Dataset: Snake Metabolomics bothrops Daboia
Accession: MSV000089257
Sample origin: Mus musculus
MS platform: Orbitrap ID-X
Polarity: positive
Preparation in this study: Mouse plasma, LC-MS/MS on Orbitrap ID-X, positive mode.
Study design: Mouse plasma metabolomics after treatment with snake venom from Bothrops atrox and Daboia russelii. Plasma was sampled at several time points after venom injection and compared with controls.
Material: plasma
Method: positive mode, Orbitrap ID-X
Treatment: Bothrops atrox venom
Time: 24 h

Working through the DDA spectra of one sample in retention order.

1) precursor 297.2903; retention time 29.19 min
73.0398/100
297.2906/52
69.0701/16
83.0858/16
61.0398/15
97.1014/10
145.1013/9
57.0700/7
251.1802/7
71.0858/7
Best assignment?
C18H37N2O+; most likely C18H36N2O as [M+H]+. No structure assigned.
Peak assignments: 57.0700 C4H9+; 69.0701 C5H9+; 71.0858 C5H11+; 73.0398 C2H5N2O+; 83.0858 C6H11+; 97.1014 C7H13+; 145.1013 C11H13+ (loss of C7H24N2O); 297.2906 C18H37N2O+ precursor
Chance of each structure for C18H36N2O [M+H]+: [(Z)-heptadec-8-enyl]urea, CCCCCCCCC=CCCCCCCCNC(N)=O (28%); something else (72%)

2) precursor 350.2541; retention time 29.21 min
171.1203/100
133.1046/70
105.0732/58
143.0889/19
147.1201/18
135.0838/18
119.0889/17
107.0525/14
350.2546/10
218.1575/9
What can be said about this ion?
Not annotated.

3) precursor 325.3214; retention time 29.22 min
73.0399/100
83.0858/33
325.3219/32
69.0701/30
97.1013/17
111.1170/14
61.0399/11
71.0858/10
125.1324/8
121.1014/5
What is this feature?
C20H41N2O+; most likely C20H40N2O as [M+H]+. No structure assigned.
Peak assignments: 69.0701 C5H9+; 71.0858 C5H11+; 73.0399 C2H5N2O+; 83.0858 C6H11+; 97.1013 C7H13+; 111.1170 C8H15+; 121.1014 C9H13+; 125.1324 C9H17+; 325.3219 C20H41N2O+ precursor
Chance of each structure for C20H40N2O [M+H]+: [(Z)-nonadec-9-enyl]urea, CCCCCCCCCC=CCCCCCCCCNC(N)=O (39%); something else (61%)

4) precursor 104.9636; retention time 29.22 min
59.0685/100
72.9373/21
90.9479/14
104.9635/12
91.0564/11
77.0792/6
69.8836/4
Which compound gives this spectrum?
Unassigned.

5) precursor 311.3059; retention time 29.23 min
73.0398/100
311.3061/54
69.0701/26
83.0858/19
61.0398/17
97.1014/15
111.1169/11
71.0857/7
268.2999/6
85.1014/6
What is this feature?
C19H39N2O+; most likely C19H38N2O as [M+H]+. No structure assigned.
Peak assignments: 69.0701 C5H9+; 71.0857 C5H11+; 73.0398 C2H5N2O+; 83.0858 C6H11+; 85.1014 C6H13+; 97.1014 C7H13+; 111.1169 C8H15+; 268.2999 C18H38N+ (loss of HNCO); 311.3061 C19H39N2O+ precursor
Chance of each structure for C19H38N2O [M+H]+: [(Z)-octadec-9-enyl]urea, CCCCCCCCC=CCCCCCCCCNC(N)=O (36%); CCCCCCCCCCCCCCCCC1CN=C(N)O1 (in silico) (3%); something else (61%)

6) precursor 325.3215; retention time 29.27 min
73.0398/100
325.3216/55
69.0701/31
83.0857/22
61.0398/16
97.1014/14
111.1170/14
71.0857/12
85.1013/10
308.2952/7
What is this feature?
C20H41N2O+; most likely C20H40N2O as [M+H]+. No structure assigned.
Peak assignments: 69.0701 C5H9+; 71.0857 C5H11+; 73.0398 C2H5N2O+; 83.0857 C6H11+; 85.1013 C6H13+; 97.1014 C7H13+; 111.1170 C8H15+; 308.2952 C20H38NO+ (loss of NH3); 325.3216 C20H41N2O+ precursor
Chance of each structure for C20H40N2O [M+H]+: [(Z)-nonadec-9-enyl]urea, CCCCCCCCCC=CCCCCCCCCNC(N)=O (39%); something else (61%)

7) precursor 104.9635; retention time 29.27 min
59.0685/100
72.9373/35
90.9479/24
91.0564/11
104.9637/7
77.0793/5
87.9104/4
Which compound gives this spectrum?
Unknown.

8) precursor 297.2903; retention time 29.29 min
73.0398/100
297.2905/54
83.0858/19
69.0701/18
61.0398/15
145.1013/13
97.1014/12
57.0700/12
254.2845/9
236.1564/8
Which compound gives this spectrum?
C18H37N2O+; most likely C18H36N2O as [M+H]+. No structure assigned.
Peak assignments: 57.0700 C4H9+; 69.0701 C5H9+; 73.0398 C2H5N2O+; 83.0858 C6H11+; 97.1014 C7H13+; 145.1013 C11H13+ (loss of C7H24N2O); 254.2845 C17H36N+ (loss of HNCO); 297.2905 C18H37N2O+ precursor
Chance of each structure for C18H36N2O [M+H]+: [(Z)-heptadec-8-enyl]urea, CCCCCCCCC=CCCCCCCCNC(N)=O (28%); something else (72%)

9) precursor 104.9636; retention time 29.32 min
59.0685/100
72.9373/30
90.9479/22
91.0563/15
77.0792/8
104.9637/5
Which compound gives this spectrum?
Unknown.

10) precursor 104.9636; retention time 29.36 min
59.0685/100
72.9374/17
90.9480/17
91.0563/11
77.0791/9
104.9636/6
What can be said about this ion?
Not annotated.

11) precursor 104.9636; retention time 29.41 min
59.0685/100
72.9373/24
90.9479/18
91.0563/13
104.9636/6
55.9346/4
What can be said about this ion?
No annotation.

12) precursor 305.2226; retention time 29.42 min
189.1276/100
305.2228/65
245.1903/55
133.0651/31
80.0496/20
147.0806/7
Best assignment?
Ion formula C18H29N2O2+; adduct and structure open.
Peak assignments: 80.0496 C5H6N+; 133.0651 C9H9O+ (loss of C9H20N2O); 147.0806 C10H11O+ (loss of C8H18N2O); 189.1276 C13H17O+ (loss of C5H12N2O); 245.1903 C17H25O+ (loss of CH4N2O); 305.2228 C18H29N2O2+ precursor

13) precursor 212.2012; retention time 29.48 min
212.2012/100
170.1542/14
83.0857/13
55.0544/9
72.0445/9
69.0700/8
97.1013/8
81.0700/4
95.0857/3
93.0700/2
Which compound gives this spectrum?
[M+H]+, C13H25NO, CCNC(=O)C1CC(C)CCC1C(C)C, N-Ethyl-4-menthane-3-carboxamide [level 2]. Compound class: Lipids and lipid-like molecules > Prenol lipids.
Peak assignments: 55.0544 C4H7+ (loss of C9H19NO); 69.0700 C5H9+ (loss of C8H17NO); 72.0445 C3H6NO+ (loss of C10H20); 81.0700 C6H9+ (loss of C7H17NO); 83.0857 C6H11+ (loss of C7H15NO); 93.0700 C7H9+ (loss of C6H17NO); 95.0857 C7H11+ (loss of C6H15NO); 97.1013 C7H13+ (loss of C6H13NO); 170.1542 C10H20NO+ (loss of C3H6); 212.2012 C13H26NO+ precursor

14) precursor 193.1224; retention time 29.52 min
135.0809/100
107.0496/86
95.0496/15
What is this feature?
Ion formula C12H17O2+; adduct and structure open.
Peak assignments: 95.0496 C6H7O+ (loss of C6H10O); 107.0496 C7H7O+ (loss of C5H10O); 135.0809 C9H11O+ (loss of C3H6O)

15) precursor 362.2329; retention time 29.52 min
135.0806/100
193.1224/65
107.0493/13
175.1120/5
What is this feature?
Ion formula C21H32NO4+; adduct and structure open. Likely class: Benzene and substituted derivatives.
Peak assignments: 107.0493 C7H7O+; 135.0806 C9H11O+; 175.1120 C12H15O+ (loss of C9H17NO3); 193.1224 C12H17O2+ (loss of C9H15NO2)

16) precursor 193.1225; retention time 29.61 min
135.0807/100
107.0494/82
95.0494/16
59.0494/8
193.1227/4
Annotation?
Ion formula C12H17O2+; adduct and structure open.
Peak assignments: 59.0494 C3H7O+ (loss of C9H10O); 95.0494 C6H7O+ (loss of C6H10O); 107.0494 C7H7O+ (loss of C5H10O); 135.0807 C9H11O+ (loss of C3H6O); 193.1227 C12H17O2+ precursor

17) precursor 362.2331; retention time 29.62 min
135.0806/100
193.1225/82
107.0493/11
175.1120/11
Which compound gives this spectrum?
Neutral formula C21H28O4 ([M+NH4]+); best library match Bisphenol A bis(2-hydroxypropyl) ether, SMILES O(CC(C)O)c1ccc(C(C)(C)c2ccc(OCC(C)O)cc2)cc1. Class: Benzenoids / Benzene and substituted derivatives.
Peak assignments: 107.0493 C7H7O+; 135.0806 C9H11O+; 175.1120 C12H15O+ (loss of C9H17NO3); 193.1225 C12H17O2+ (loss of C9H15NO2)

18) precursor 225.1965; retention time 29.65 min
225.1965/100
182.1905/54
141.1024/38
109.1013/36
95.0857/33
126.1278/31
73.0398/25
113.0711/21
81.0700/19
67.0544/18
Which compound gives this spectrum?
C13H25N2O+; most likely C13H24N2O as [M+H]+. No structure assigned.
Peak assignments: 67.0544 C5H7+ (loss of C8H18N2O); 73.0398 C2H5N2O+ (loss of C11H20); 81.0700 C6H9+ (loss of C7H16N2O); 95.0857 C7H11+ (loss of C6H14N2O); 109.1013 C8H13+ (loss of C5H12N2O); 113.0711 C5H9N2O+ (loss of C8H16); 126.1278 C8H16N+ (loss of C5H9NO); 141.1024 C7H13N2O+ (loss of C6H12); 182.1905 C12H24N+ (loss of HNCO); 225.1965 C13H25N2O+ precursor

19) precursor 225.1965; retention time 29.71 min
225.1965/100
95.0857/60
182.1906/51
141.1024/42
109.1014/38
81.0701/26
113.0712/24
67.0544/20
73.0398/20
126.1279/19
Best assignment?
C13H25N2O+; most likely C13H24N2O as [M+H]+. No structure assigned.
Peak assignments: 67.0544 C5H7+ (loss of C8H18N2O); 73.0398 C2H5N2O+ (loss of C11H20); 81.0701 C6H9+ (loss of C7H16N2O); 95.0857 C7H11+ (loss of C6H14N2O); 109.1014 C8H13+ (loss of C5H12N2O); 113.0712 C5H9N2O+ (loss of C8H16); 126.1279 C8H16N+ (loss of C5H9NO); 141.1024 C7H13N2O+ (loss of C6H12); 182.1906 C12H24N+ (loss of HNCO); 225.1965 C13H25N2O+ precursor

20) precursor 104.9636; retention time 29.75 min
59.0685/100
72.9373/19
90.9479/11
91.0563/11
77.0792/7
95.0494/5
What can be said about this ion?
Unassigned.

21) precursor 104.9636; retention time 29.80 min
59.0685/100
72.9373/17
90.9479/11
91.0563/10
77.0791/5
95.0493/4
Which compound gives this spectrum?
Unknown.

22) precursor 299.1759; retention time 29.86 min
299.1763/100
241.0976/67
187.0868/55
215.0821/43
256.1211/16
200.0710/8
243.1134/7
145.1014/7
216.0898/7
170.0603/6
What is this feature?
Neutral formula C18H22N2O2 ([M+H]+); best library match 6PPD-quinone, SMILES CC(C)CC(C)NC1=CC(=O)C(Nc2ccccc2)=CC1=O.
Peak assignments: 170.0603 C11H8NO+ (loss of C7H15NO); 187.0868 C11H11N2O+ (loss of C7H12O); 200.0710 C12H10NO2+ (loss of C6H13N); 215.0821 C12H11N2O2+ (loss of C6H12); 241.0976 C14H13N2O2+ (loss of C4H10); 243.1134 C14H15N2O2+ (loss of C4H8); 256.1211 C15H16N2O2+•; 299.1763 C18H23N2O2+ precursor

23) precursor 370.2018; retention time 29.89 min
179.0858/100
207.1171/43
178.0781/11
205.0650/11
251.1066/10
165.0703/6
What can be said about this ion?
Ion formula C22H28NO4+; adduct and structure open.
Peak assignments: 165.0703 C13H9+; 178.0781 C14H10+•; 179.0858 C14H11+ (loss of C8H17NO4); 207.1171 C16H15+ (loss of C6H13NO4); 251.1066 C17H15O2+ (loss of C5H13NO2)

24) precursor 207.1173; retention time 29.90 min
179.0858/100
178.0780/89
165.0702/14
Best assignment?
Ion formula C16H15+; adduct and structure open.
Peak assignments: 165.0702 C13H9+ (loss of C3H6); 178.0780 C14H10+•; 179.0858 C14H11+ (loss of C2H4)

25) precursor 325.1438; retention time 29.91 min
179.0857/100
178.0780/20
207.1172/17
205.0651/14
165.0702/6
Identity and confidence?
C20H21O4+; most likely C20H20O4 as [M+H]+. No structure assigned.
Peak assignments: 165.0702 C13H9+ (loss of C7H12O4); 178.0780 C14H10+•; 179.0857 C14H11+ (loss of C6H10O4); 205.0651 C15H9O+ (loss of C5H12O3); 207.1172 C16H15+ (loss of C4H6O4)
Chance of each structure for C20H20O4 [M+H]+: ethyl 9-(2-ethoxy-2-oxoethyl)fluorene-9-carboxylate, CCOC(=O)CC1(C(=O)OCC)c2ccccc2-c2ccccc21 (30%); CCOC(=O)C1(C(=O)OCC)Cc2ccccc2-c2ccccc21 (in silico) (8%); diethyl 2-(9H-fluoren-9-yl)propanedioate, CCOC(=O)C(C(=O)OCC)C1c2ccccc2-c2ccccc21 (7%); something else (55%)

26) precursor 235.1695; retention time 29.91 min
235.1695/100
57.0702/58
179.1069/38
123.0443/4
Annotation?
C15H22O2, seen as [M+H]+. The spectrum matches 3,5-Ditert-butyl-4-hydroxybenzaldehyde, CC(C)(C)c1cc(C=O)cc(C(C)(C)C)c1O (MSI level 2). Alternative with the same formula: Petasol (C=C(C)C1CC2(C)C(=CC1=O)CCC(O)C2C). Compound class: Organic oxygen compounds / Organooxygen compounds.
Peak assignments: 57.0702 C4H9+ (loss of C11H14O2); 123.0443 C7H7O2+ (loss of C8H16); 179.1069 C11H15O2+ (loss of C4H8); 235.1695 C15H23O2+ precursor

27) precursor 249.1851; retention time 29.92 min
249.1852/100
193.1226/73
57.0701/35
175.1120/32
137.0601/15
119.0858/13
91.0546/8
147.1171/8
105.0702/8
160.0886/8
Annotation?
Ion formula C16H25O2+; adduct and structure open.
Peak assignments: 57.0701 C4H9+ (loss of C12H16O2); 91.0546 C7H7+ (loss of C9H18O2); 105.0702 C8H9+ (loss of C8H16O2); 119.0858 C9H11+ (loss of C7H14O2); 137.0601 C8H9O2+ (loss of C8H16); 147.1171 C11H15+ (loss of C5H10O2); 160.0886 C11H12O+•; 175.1120 C12H15O+ (loss of C4H10O); 193.1226 C12H17O2+ (loss of C4H8); 249.1852 C16H25O2+ precursor

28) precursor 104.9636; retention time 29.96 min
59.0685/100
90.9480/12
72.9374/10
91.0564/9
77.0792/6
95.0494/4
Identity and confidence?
Not annotated.

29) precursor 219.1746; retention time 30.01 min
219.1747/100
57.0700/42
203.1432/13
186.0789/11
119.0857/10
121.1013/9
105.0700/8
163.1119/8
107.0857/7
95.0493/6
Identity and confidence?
Ion formula C15H23O+; adduct and structure open. May be an in-source fragment.
Peak assignments: 57.0700 C4H9+ (loss of C11H14O); 95.0493 C6H7O+ (loss of C9H16); 105.0700 C8H9+ (loss of C7H14O); 107.0857 C8H11+ (loss of C7H12O); 119.0857 C9H11+ (loss of C6H12O); 121.1013 C9H13+ (loss of C6H10O); 163.1119 C11H15O+ (loss of C4H8); 203.1432 C14H19O+ (loss of CH4); 219.1747 C15H23O+ precursor

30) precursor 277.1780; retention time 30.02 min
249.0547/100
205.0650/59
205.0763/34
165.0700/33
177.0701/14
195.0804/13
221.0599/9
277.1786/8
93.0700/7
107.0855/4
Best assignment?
Not annotated.
